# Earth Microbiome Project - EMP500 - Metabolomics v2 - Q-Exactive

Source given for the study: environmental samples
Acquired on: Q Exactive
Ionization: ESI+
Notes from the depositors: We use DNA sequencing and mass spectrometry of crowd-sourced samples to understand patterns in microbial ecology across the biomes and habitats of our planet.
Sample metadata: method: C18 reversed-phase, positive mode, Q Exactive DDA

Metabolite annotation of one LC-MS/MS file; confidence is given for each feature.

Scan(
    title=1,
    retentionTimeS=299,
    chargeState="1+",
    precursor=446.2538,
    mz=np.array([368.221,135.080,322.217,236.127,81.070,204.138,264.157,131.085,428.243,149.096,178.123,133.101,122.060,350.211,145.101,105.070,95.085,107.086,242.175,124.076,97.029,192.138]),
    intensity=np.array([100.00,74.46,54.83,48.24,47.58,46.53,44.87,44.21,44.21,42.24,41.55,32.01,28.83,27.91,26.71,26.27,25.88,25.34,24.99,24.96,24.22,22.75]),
    ann=["C23H30NO3+ (C2H6O3 lost)","C9H11O+","C22H28NO+","","C6H9+","C13H18NO+","","C10H11+","C25H34NO5+ (H2O lost)","C10H13O+","C11H16NO+","","C7H8NO+","C23H28NO2+ (C2H8O4 lost)","C11H13+","C8H9+","C7H11+","C8H11+","C13H24NO3+","C7H10NO+","C5H5O2+","C12H18NO+"]
)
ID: Ion formula C25H36NO6+; adduct and structure open. Estimated probability 0.99.

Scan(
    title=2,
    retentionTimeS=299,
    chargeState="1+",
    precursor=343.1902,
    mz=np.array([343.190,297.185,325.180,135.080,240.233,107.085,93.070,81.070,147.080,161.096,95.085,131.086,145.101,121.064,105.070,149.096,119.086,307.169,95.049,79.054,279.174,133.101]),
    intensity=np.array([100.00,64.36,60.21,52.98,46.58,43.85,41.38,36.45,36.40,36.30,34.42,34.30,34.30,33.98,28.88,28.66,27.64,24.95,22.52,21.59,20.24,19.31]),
    ann=["C21H27O4+ (precursor)","C20H25O2+ (CH2O2 lost)","C21H25O3+ (H2O lost)","C9H11O+","","C8H11+","C7H9+","C6H9+","C10H11O+","C11H13O+","C7H11+","C10H11+","C11H13+","C8H9O+","C8H9+","C10H13O+","C9H11+","C21H23O2+ (2 H2O lost)","C6H7O+","C6H7+","C20H23O+ (CH2O2 + H2O lost)",""]
)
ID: Ion formula C21H27O4+; adduct and structure open. Estimated probability 0.99.

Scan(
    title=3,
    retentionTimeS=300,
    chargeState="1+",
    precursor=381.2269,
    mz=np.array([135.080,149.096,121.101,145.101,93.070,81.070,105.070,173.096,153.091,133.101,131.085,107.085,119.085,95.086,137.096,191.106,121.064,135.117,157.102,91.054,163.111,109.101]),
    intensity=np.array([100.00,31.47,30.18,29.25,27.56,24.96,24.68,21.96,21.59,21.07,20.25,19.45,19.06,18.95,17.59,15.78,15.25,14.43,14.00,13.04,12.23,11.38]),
    ann=["C9H11O+","C10H13O+","","C11H13+","C7H9+","C6H9+","C8H9+","C12H13O+","C9H13O2+","","C10H11+","C8H11+","C9H11+","C7H11+","C9H13O+","C12H15O2+","C8H9O+","","C12H13+","C7H7+","C11H15O+","C8H13+"]
)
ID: Ion formula C21H33O6+; adduct and structure open. Estimated probability 1.00.
